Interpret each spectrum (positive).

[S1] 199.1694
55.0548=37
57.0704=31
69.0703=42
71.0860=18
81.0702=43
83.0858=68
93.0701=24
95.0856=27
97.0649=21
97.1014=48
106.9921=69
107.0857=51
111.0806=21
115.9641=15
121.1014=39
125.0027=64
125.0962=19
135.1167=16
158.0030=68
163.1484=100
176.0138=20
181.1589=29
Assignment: The ion is C12H23O2+. Observed at 527 s.
Peak assignments: 181.1589: C12H21O+ (loss of H2O) | 163.1484: C12H19+ (loss of 2 H2O) | 135.1167: C10H15+ (loss of C2H8O2) | 125.0962: C8H13O+ (loss of C4H10O) | 121.1014: C9H13+ (loss of C3H10O2) | 111.0806: C7H11O+ (loss of C5H12O) | 107.0857: C8H11+ (loss of C4H12O2) | 97.1014: C7H13+ (loss of C5H10O2) | 97.0649: C6H9O+ (loss of C6H14O) | 95.0856: C7H11+ (loss of C5H12O2) | 93.0701: C7H9+ (loss of C5H14O2) | 83.0858: C6H11+ (loss of C6H12O2) | 81.0702: C6H9+ (loss of C6H14O2) | 71.0860: C5H11+ (loss of C7H12O2) | 69.0703: C5H9+ (loss of C7H14O2) | 57.0704: C4H9+ (loss of C8H14O2) | 55.0548: C4H7+ (loss of C8H16O2)

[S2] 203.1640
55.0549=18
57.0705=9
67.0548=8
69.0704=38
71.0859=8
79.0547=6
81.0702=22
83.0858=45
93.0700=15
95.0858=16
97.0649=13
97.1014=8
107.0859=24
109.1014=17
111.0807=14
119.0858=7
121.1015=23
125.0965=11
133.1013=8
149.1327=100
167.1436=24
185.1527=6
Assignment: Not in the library, but it fragments like 12-Hydroxy lauric acid (O=C(O)CCCCCCCCCCCO) offset by -14.0157 = -CH2. Formula C11H22O3, [M+H]+. Probably one CH2 fewer (demethylated form or lower homolog); the site is not known. Treat the relationship as a lead only. Observed at 529 s.
Peak assignments: 167.1436: C11H19O+ (loss of 2 H2O) | 149.1327: C11H17+ (loss of 3 H2O) | 125.0965: C8H13O+ (loss of C3H10O2) | 121.1015: C9H13+ (loss of C2H10O3) | 111.0807: C7H11O+ (loss of C4H12O2) | 109.1014: C8H13+ (loss of C3H10O3) | 107.0859: C8H11+ (loss of C3H12O3) | 97.1014: C7H13+ (loss of C4H10O3) | 97.0649: C6H9O+ (loss of C5H14O2) | 95.0858: C7H11+ (loss of C4H12O3) | 93.0700: C7H9+ (loss of C4H14O3) | 83.0858: C6H11+ (loss of C5H12O3) | 81.0702: C6H9+ (loss of C5H14O3) | 79.0547: C6H7+ (loss of C5H16O3) | 71.0859: C5H11+ (loss of C6H12O3) | 69.0704: C5H9+ (loss of C6H14O3) | 67.0548: C5H7+ (loss of C6H16O3) | 57.0705: C4H9+ (loss of C7H14O3) | 55.0549: C4H7+ (loss of C7H16O3)

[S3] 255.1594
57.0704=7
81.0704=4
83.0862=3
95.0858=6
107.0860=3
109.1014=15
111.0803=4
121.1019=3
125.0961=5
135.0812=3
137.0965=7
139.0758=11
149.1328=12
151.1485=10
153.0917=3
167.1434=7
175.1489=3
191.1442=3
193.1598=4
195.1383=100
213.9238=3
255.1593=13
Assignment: The ion is C14H23O4+. Observed at 530 s.
Peak assignments: 255.1593: C14H23O4+ precursor | 195.1383: C12H19O2+ (loss of C2H4O2) | 167.1434: C11H19O+ (loss of C3H4O3) | 151.1485: C11H19+ (loss of C3H4O4) | 149.1328: C11H17+ (loss of C3H6O4) | 139.0758: C8H11O2+ (loss of C6H12O2) | 137.0965: C9H13O+ (loss of C5H10O3) | 125.0961: C8H13O+ (loss of C6H10O3) | 111.0803: C7H11O+ (loss of C7H12O3) | 109.1014: C8H13+ (loss of C6H10O4) | 95.0858: C7H11+ (loss of C7H12O4) | 57.0704: C4H9+ (loss of C10H14O4)

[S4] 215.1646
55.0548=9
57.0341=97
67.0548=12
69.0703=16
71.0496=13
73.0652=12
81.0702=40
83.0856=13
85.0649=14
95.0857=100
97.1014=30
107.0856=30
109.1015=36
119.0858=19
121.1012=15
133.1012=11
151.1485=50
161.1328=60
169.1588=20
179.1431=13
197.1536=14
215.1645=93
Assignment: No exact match. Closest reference: 10-Hydroxydecanoic acid, O=C(O)CCCCCCCCCO ([M+H]+ 189.1485), shifted by +26.0157 (+C2H2). Likely C12H22O3, observed as [M+H]+. Treat the relationship as a lead only. Observed at 530 s.
Peak assignments: 215.1645: C12H23O3+ precursor | 179.1431: C12H19O+ (loss of 2 H2O) | 161.1328: C12H17+ (loss of 3 H2O) | 133.1012: C10H13+ (loss of C2H10O3) | 121.1012: C9H13+ (loss of C3H10O3) | 119.0858: C9H11+ (loss of C3H12O3) | 109.1015: C8H13+ (loss of C4H10O3) | 107.0856: C8H11+ (loss of C4H12O3) | 97.1014: C7H13+ (loss of C5H10O3) | 95.0857: C7H11+ (loss of C5H12O3) | 85.0649: C5H9O+ (loss of C7H14O2) | 83.0856: C6H11+ (loss of C6H12O3) | 81.0702: C6H9+ (loss of C6H14O3) | 71.0496: C4H7O+ (loss of C8H16O2) | 69.0703: C5H9+ (loss of C7H14O3) | 67.0548: C5H7+ (loss of C7H16O3) | 57.0341: C3H5O+ (loss of C9H18O2) | 55.0548: C4H7+ (loss of C8H16O3)

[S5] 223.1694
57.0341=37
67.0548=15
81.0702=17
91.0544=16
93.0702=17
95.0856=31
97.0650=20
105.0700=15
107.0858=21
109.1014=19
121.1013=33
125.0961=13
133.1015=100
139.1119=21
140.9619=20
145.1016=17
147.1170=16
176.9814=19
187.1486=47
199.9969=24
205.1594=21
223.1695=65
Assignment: Ion C14H23O2+, likely [M+H]+ of C14H22O2; structure open. Observed at 535 s.
Peak assignments: 223.1695: C14H23O2+ precursor | 205.1594: C14H21O+ (loss of H2O) | 187.1486: C14H19+ (loss of 2 H2O) | 147.1170: C11H15+ (loss of C3H8O2) | 145.1016: C11H13+ (loss of C3H10O2) | 139.1119: C9H15O+ (loss of C5H8O) | 133.1015: C10H13+ (loss of C4H10O2) | 125.0961: C8H13O+ (loss of C6H10O) | 121.1013: C9H13+ (loss of C5H10O2) | 109.1014: C8H13+ (loss of C6H10O2) | 107.0858: C8H11+ (loss of C6H12O2) | 105.0700: C8H9+ (loss of C6H14O2) | 97.0650: C6H9O+ (loss of C8H14O) | 95.0856: C7H11+ (loss of C7H12O2) | 93.0702: C7H9+ (loss of C7H14O2) | 91.0544: C7H7+ (loss of C7H16O2) | 81.0702: C6H9+ (loss of C8H14O2) | 67.0548: C5H7+ (loss of C9H16O2) | 57.0341: C3H5O+ (loss of C11H18O)

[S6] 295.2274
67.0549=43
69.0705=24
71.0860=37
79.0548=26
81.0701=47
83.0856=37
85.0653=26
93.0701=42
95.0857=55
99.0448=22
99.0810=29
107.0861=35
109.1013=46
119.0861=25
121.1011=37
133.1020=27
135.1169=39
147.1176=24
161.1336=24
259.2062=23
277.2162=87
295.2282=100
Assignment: The ion is C18H31O3+. Observed at 540 s.
Peak assignments: 295.2282: C18H31O3+ precursor | 277.2162: C18H29O2+ (loss of H2O) | 259.2062: C18H27O+ (loss of 2 H2O) | 161.1336: C12H17+ (loss of C6H14O3) | 147.1176: C11H15+ (loss of C7H16O3) | 135.1169: C10H15+ (loss of C8H16O3) | 133.1020: C10H13+ (loss of C8H18O3) | 121.1011: C9H13+ (loss of C9H18O3) | 119.0861: C9H11+ (loss of C9H20O3) | 109.1013: C8H13+ (loss of C10H18O3) | 107.0861: C8H11+ (loss of C10H20O3) | 99.0810: C6H11O+ (loss of C12H20O2) | 99.0448: C5H7O2+ (loss of C13H24O) | 95.0857: C7H11+ | 93.0701: C7H9+ | 85.0653: C5H9O+ | 83.0856: C6H11+ | 81.0701: C6H9+ | 79.0548: C6H7+ | 71.0860: C5H11+ | 69.0705: C5H9+ | 67.0549: C5H7+

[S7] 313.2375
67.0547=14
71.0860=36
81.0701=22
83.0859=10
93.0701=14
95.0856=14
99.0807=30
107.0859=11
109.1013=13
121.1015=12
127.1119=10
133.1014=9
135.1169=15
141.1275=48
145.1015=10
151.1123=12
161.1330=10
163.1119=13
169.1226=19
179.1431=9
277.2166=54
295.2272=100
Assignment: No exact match. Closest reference: FA 18:2;O ([M+H]+ 297.2424), shifted by +15.9949 (+O). Likely C18H32O4, observed as [M+H]+. Most simply an extra oxygen (hydroxylated or oxidized form), position undetermined. Treat the relationship as a lead only. Observed at 542 s.
Peak assignments: 295.2272: C18H31O3+ (loss of H2O) | 277.2166: C18H29O2+ (loss of 2 H2O) | 179.1431: C12H19O+ (loss of C6H14O3) | 169.1226: C10H17O2+ (loss of C8H16O2) | 163.1119: C11H15O+ (loss of C7H18O3) | 161.1330: C12H17+ (loss of C6H16O4) | 151.1123: C10H15O+ (loss of C8H18O3) | 145.1015: C11H13+ (loss of C7H20O4) | 135.1169: C10H15+ (loss of C8H18O4) | 133.1014: C10H13+ (loss of C8H20O4) | 127.1119: C8H15O+ (loss of C10H18O3) | 121.1015: C9H13+ (loss of C9H20O4) | 109.1013: C8H13+ | 107.0859: C8H11+ | 99.0807: C6H11O+ | 95.0856: C7H11+ | 93.0701: C7H9+ | 83.0859: C6H11+ | 81.0701: C6H9+ | 71.0860: C5H11+ | 67.0547: C5H7+

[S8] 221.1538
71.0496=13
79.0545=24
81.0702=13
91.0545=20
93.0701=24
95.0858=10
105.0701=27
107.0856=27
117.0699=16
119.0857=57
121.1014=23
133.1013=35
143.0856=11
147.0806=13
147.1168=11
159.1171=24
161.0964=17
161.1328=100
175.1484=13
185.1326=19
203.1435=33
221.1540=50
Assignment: Level 3: related to the [M+H-H2O]+ ion of Walleminone, C=C1CC(O)C(O)C(C)C(=O)CC2C1CC2(C)C, with -CH2 (-14.0157 Da). Ion formula C14H21O2+. The scaffold is a hypothesis. Observed at 543 s.
Peak assignments: 221.1540: C14H21O2+ precursor | 203.1435: C14H19O+ (loss of H2O) | 185.1326: C14H17+ (loss of 2 H2O) | 175.1484: C13H19+ (loss of CH2O2) | 161.1328: C12H17+ (loss of C2H4O2) | 161.0964: C11H13O+ (loss of C3H8O) | 159.1171: C12H15+ (loss of C2H6O2) | 147.1168: C11H15+ (loss of C3H6O2) | 147.0806: C10H11O+ (loss of C4H10O) | 143.0856: C11H11+ (loss of C3H10O2) | 133.1013: C10H13+ (loss of C4H8O2) | 121.1014: C9H13+ (loss of C5H8O2) | 119.0857: C9H11+ (loss of C5H10O2) | 117.0699: C9H9+ (loss of C5H12O2) | 107.0856: C8H11+ (loss of C6H10O2) | 105.0701: C8H9+ (loss of C6H12O2) | 95.0858: C7H11+ (loss of C7H10O2) | 93.0701: C7H9+ (loss of C7H12O2) | 91.0545: C7H7+ (loss of C7H14O2) | 81.0702: C6H9+ (loss of C8H12O2) | 79.0545: C6H7+ (loss of C8H14O2)

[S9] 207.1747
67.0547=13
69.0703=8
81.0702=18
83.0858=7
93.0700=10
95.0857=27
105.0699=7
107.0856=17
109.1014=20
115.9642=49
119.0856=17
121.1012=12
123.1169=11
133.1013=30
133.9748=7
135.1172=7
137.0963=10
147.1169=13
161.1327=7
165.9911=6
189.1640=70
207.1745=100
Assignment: The ion is C14H23O+. Observed at 543 s.
Peak assignments: 207.1745: C14H23O+ precursor | 189.1640: C14H21+ (loss of H2O) | 161.1327: C12H17+ (loss of C2H6O) | 147.1169: C11H15+ (loss of C3H8O) | 137.0963: C9H13O+ (loss of C5H10) | 135.1172: C10H15+ (loss of C4H8O) | 133.1013: C10H13+ (loss of C4H10O) | 123.1169: C9H15+ (loss of C5H8O) | 121.1012: C9H13+ (loss of C5H10O) | 119.0856: C9H11+ (loss of C5H12O) | 109.1014: C8H13+ (loss of C6H10O) | 107.0856: C8H11+ (loss of C6H12O) | 105.0699: C8H9+ (loss of C6H14O) | 95.0857: C7H11+ (loss of C7H12O) | 93.0700: C7H9+ (loss of C7H14O) | 83.0858: C6H11+ (loss of C8H12O) | 81.0702: C6H9+ (loss of C8H14O) | 69.0703: C5H9+ (loss of C9H14O) | 67.0547: C5H7+ (loss of C9H16O)

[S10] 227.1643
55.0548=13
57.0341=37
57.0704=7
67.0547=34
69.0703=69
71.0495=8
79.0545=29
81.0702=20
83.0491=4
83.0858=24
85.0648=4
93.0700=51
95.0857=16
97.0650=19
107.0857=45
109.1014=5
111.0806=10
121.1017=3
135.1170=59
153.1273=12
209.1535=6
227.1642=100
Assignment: The ion is C13H23O3+. Observed at 548 s.
Peak assignments: 227.1642: C13H23O3+ precursor | 209.1535: C13H21O2+ (loss of H2O) | 153.1273: C10H17O+ (loss of C3H6O2) | 135.1170: C10H15+ (loss of C3H8O3) | 121.1017: C9H13+ (loss of C4H10O3) | 111.0806: C7H11O+ (loss of C6H12O2) | 109.1014: C8H13+ (loss of C5H10O3) | 107.0857: C8H11+ (loss of C5H12O3) | 97.0650: C6H9O+ (loss of C7H14O2) | 95.0857: C7H11+ (loss of C6H12O3) | 93.0700: C7H9+ (loss of C6H14O3) | 85.0648: C5H9O+ (loss of C8H14O2) | 83.0858: C6H11+ (loss of C7H12O3) | 83.0491: C5H7O+ (loss of C8H16O2) | 81.0702: C6H9+ (loss of C7H14O3) | 79.0545: C6H7+ (loss of C7H16O3) | 71.0495: C4H7O+ (loss of C9H16O2) | 69.0703: C5H9+ (loss of C8H14O3) | 67.0547: C5H7+ (loss of C8H16O3) | 57.0704: C4H9+ (loss of C9H14O3) | 57.0341: C3H5O+ (loss of C10H18O2) | 55.0548: C4H7+ (loss of C9H16O3)

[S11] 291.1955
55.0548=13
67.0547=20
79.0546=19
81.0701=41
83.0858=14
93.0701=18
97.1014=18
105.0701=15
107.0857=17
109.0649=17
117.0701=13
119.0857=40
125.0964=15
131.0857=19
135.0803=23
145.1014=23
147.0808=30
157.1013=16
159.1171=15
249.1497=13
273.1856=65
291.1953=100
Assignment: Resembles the [M+H-2H2O]+ spectrum of FA 18:2;O3 (m/z 293.2111); the precursor differs by -H2. That gives C18H27O3+. The scaffold is a hypothesis. Observed at 550 s.
Peak assignments: 291.1953: C18H27O3+ precursor | 273.1856: C18H25O2+ (loss of H2O) | 159.1171: C12H15+ (loss of C6H12O3) | 157.1013: C12H13+ (loss of C6H14O3) | 147.0808: C10H11O+ (loss of C8H16O2) | 145.1014: C11H13+ (loss of C7H14O3) | 135.0803: C9H11O+ (loss of C9H16O2) | 131.0857: C10H11+ (loss of C8H16O3) | 125.0964: C8H13O+ (loss of C10H14O2) | 119.0857: C9H11+ (loss of C9H16O3) | 117.0701: C9H9+ (loss of C9H18O3) | 109.0649: C7H9O+ (loss of C11H18O2) | 107.0857: C8H11+ (loss of C10H16O3) | 105.0701: C8H9+ (loss of C10H18O3) | 97.1014: C7H13+ (loss of C11H14O3) | 93.0701: C7H9+ (loss of C11H18O3) | 83.0858: C6H11+ | 81.0701: C6H9+ | 79.0546: C6H7+ | 67.0547: C5H7+ | 55.0548: C4H7+

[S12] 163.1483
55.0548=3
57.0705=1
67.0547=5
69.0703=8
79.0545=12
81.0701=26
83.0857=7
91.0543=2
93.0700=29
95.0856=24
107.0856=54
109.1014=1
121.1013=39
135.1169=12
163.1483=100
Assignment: The ion is C12H19+. Observed at 556 s.
Peak assignments: 163.1483: C12H19+ precursor | 135.1169: C10H15+ (loss of C2H4) | 121.1013: C9H13+ (loss of C3H6) | 107.0856: C8H11+ (loss of C4H8) | 95.0856: C7H11+ (loss of C5H8) | 93.0700: C7H9+ (loss of C5H10) | 83.0857: C6H11+ (loss of C6H8) | 81.0701: C6H9+ (loss of C6H10) | 79.0545: C6H7+ (loss of C6H12) | 69.0703: C5H9+ (loss of C7H10) | 67.0547: C5H7+ (loss of C7H12) | 55.0548: C4H7+ (loss of C8H12)

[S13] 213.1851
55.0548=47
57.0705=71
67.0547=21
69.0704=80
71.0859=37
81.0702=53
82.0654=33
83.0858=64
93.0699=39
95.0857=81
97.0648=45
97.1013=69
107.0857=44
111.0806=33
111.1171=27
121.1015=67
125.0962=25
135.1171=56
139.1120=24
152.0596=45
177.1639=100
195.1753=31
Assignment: The ion is C13H25O2+. Observed at 556 s.
Peak assignments: 195.1753: C13H23O+ (loss of H2O) | 177.1639: C13H21+ (loss of 2 H2O) | 139.1120: C9H15O+ (loss of C4H10O) | 135.1171: C10H15+ (loss of C3H10O2) | 125.0962: C8H13O+ (loss of C5H12O) | 111.1171: C8H15+ (loss of C5H10O2) | 111.0806: C7H11O+ (loss of C6H14O) | 107.0857: C8H11+ (loss of C5H14O2) | 97.1013: C7H13+ (loss of C6H12O2) | 97.0648: C6H9O+ (loss of C7H16O) | 95.0857: C7H11+ (loss of C6H14O2) | 93.0699: C7H9+ (loss of C6H16O2) | 83.0858: C6H11+ (loss of C7H14O2) | 81.0702: C6H9+ (loss of C7H16O2) | 71.0859: C5H11+ (loss of C8H14O2) | 69.0704: C5H9+ (loss of C8H16O2) | 67.0547: C5H7+ (loss of C8H18O2) | 57.0705: C4H9+ (loss of C9H16O2) | 55.0548: C4H7+ (loss of C9H18O2)
Chance of each structure: 13-Hydroxytridecanoic acid, O=C(O)CCCCCCCCCCCCO as [M+H-H2O]+, p=0.04 | delta-Tridecalactone, CCCCCCCCC1CCCC(=O)O1 as [M+H]+, p=0.04 | 8-hydroxytridecanoic acid, CCCCCC(O)CCCCCCC(=O)O as [M+H-H2O]+, p=0.03 | other, p=0.89

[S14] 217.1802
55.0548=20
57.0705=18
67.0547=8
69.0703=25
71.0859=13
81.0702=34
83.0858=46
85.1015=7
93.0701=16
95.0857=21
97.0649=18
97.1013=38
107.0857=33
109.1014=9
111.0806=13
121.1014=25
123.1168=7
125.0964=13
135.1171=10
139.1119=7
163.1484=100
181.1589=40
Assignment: Ion C12H25O3+, likely [M+H]+ of C12H24O3; structure open. Class: Fatty Acyls. Observed at 557 s.
Peak assignments: 181.1589: C12H21O+ (loss of 2 H2O) | 163.1484: C12H19+ (loss of 3 H2O) | 139.1119: C9H15O+ (loss of C3H10O2) | 135.1171: C10H15+ (loss of C2H10O3) | 123.1168: C9H15+ (loss of C3H10O3) | 121.1014: C9H13+ (loss of C3H12O3) | 111.0806: C7H11O+ (loss of C5H14O2) | 109.1014: C8H13+ (loss of C4H12O3) | 107.0857: C8H11+ (loss of C4H14O3) | 97.1013: C7H13+ (loss of C5H12O3) | 97.0649: C6H9O+ (loss of C6H16O2) | 95.0857: C7H11+ (loss of C5H14O3) | 93.0701: C7H9+ (loss of C5H16O3) | 85.1015: C6H13+ (loss of C6H12O3) | 83.0858: C6H11+ (loss of C6H14O3) | 81.0702: C6H9+ (loss of C6H16O3) | 71.0859: C5H11+ (loss of C7H14O3) | 69.0703: C5H9+ (loss of C7H16O3) | 67.0547: C5H7+ (loss of C7H18O3) | 57.0705: C4H9+ (loss of C8H16O3) | 55.0548: C4H7+ (loss of C8H18O3)

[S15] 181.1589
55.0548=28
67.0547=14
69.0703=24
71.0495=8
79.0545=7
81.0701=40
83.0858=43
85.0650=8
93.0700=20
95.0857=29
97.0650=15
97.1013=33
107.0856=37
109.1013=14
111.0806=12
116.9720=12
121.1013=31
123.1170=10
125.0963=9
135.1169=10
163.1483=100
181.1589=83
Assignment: The ion is C12H21O+. Observed at 560 s.
Peak assignments: 181.1589: C12H21O+ precursor | 163.1483: C12H19+ (loss of H2O) | 135.1169: C10H15+ (loss of C2H6O) | 125.0963: C8H13O+ (loss of C4H8) | 123.1170: C9H15+ (loss of C3H6O) | 121.1013: C9H13+ (loss of C3H8O) | 111.0806: C7H11O+ (loss of C5H10) | 109.1013: C8H13+ (loss of C4H8O) | 107.0856: C8H11+ (loss of C4H10O) | 97.1013: C7H13+ (loss of C5H8O) | 97.0650: C6H9O+ (loss of C6H12) | 95.0857: C7H11+ (loss of C5H10O) | 93.0700: C7H9+ (loss of C5H12O) | 85.0650: C5H9O+ (loss of C7H12) | 83.0858: C6H11+ (loss of C6H10O) | 81.0701: C6H9+ (loss of C6H12O) | 79.0545: C6H7+ (loss of C6H14O) | 71.0495: C4H7O+ (loss of C8H14) | 69.0703: C5H9+ (loss of C7H12O) | 67.0547: C5H7+ (loss of C7H14O) | 55.0548: C4H7+ (loss of C8H14O)

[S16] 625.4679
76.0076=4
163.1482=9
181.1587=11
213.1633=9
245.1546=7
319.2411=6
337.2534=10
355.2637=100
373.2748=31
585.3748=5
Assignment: Not annotated. Observed at 565 s.

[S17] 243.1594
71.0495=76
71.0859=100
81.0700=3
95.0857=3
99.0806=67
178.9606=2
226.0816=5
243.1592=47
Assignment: The ion is C13H23O4+. Observed at 575 s.
Peak assignments: 243.1592: C13H23O4+ precursor | 99.0806: C6H11O+ (loss of C7H12O3) | 71.0859: C5H11+ (loss of C8H12O4) | 71.0495: C4H7O+ (loss of C9H16O3)
Chance of each structure for C13H24O5 [M+H-H2O]+: (3-butanoyloxy-2-hydroxypropyl) hexanoate, CCCCCC(=O)OCC(O)COC(=O)CCC, p=0.13 | (1-butanoyloxy-3-hydroxypropan-2-yl) hexanoate, CCCCCC(=O)OC(CO)COC(=O)CCC (in silico), p=0.04 | other, p=0.83

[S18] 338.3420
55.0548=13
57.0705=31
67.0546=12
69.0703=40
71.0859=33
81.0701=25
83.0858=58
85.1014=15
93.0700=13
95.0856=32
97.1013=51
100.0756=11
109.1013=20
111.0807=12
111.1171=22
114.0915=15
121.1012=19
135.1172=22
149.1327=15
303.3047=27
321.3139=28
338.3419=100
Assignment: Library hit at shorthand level: FA 22:1 amide | C22H43NO | [M+H]+. (fatty acid amide). Observed at 578 s.
Peak assignments: 338.3419: C22H44NO+ precursor | 303.3047: C22H39+ (loss of H2O + NH3) | 149.1327: C11H17+ (loss of C11H27NO) | 135.1172: C10H15+ | 121.1012: C9H13+ | 114.0915: C6H12NO+ | 111.1171: C8H15+ | 111.0807: C7H11O+ | 109.1013: C8H13+ | 100.0756: C5H10NO+ | 97.1013: C7H13+ | 95.0856: C7H11+ | 93.0700: C7H9+ | 85.1014: C6H13+ | 83.0858: C6H11+ | 81.0701: C6H9+ | 71.0859: C5H11+ | 69.0703: C5H9+ | 67.0546: C5H7+ | 57.0705: C4H9+ | 55.0548: C4H7+

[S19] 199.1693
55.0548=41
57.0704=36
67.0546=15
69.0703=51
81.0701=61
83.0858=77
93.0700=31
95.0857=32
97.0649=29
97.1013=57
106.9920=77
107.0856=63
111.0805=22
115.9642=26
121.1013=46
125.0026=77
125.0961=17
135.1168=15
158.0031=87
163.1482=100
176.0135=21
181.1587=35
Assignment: The ion is C12H23O2+. Observed at 581 s.
Peak assignments: 181.1587: C12H21O+ (loss of H2O) | 163.1482: C12H19+ (loss of 2 H2O) | 135.1168: C10H15+ (loss of C2H8O2) | 125.0961: C8H13O+ (loss of C4H10O) | 121.1013: C9H13+ (loss of C3H10O2) | 111.0805: C7H11O+ (loss of C5H12O) | 107.0856: C8H11+ (loss of C4H12O2) | 97.1013: C7H13+ (loss of C5H10O2) | 97.0649: C6H9O+ (loss of C6H14O) | 95.0857: C7H11+ (loss of C5H12O2) | 93.0700: C7H9+ (loss of C5H14O2) | 83.0858: C6H11+ (loss of C6H12O2) | 81.0701: C6H9+ (loss of C6H14O2) | 69.0703: C5H9+ (loss of C7H14O2) | 67.0546: C5H7+ (loss of C7H16O2) | 57.0704: C4H9+ (loss of C8H14O2) | 55.0548: C4H7+ (loss of C8H16O2)

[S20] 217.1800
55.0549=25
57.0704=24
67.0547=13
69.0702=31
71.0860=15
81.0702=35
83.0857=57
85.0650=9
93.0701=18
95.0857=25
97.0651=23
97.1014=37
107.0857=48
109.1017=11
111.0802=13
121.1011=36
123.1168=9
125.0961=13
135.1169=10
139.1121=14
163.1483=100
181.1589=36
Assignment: Ion C12H25O3+, likely [M+H]+ of C12H24O3; structure open. Class: Fatty Acyls. Observed at 581 s.
Peak assignments: 181.1589: C12H21O+ (loss of 2 H2O) | 163.1483: C12H19+ (loss of 3 H2O) | 139.1121: C9H15O+ (loss of C3H10O2) | 135.1169: C10H15+ (loss of C2H10O3) | 123.1168: C9H15+ (loss of C3H10O3) | 121.1011: C9H13+ (loss of C3H12O3) | 111.0802: C7H11O+ (loss of C5H14O2) | 109.1017: C8H13+ (loss of C4H12O3) | 107.0857: C8H11+ (loss of C4H14O3) | 97.1014: C7H13+ (loss of C5H12O3) | 97.0651: C6H9O+ (loss of C6H16O2) | 95.0857: C7H11+ (loss of C5H14O3) | 93.0701: C7H9+ (loss of C5H16O3) | 85.0650: C5H9O+ (loss of C7H16O2) | 83.0857: C6H11+ (loss of C6H14O3) | 81.0702: C6H9+ (loss of C6H16O3) | 71.0860: C5H11+ (loss of C7H14O3) | 69.0702: C5H9+ (loss of C7H16O3) | 67.0547: C5H7+ (loss of C7H18O3) | 57.0704: C4H9+ (loss of C8H16O3) | 55.0549: C4H7+ (loss of C8H18O3)

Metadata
Mass spectrometer: Q Exactive
Extract: methanol-water 1:1
Material: Cheese
Method: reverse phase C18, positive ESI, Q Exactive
Study: Burger ingredients common human diet
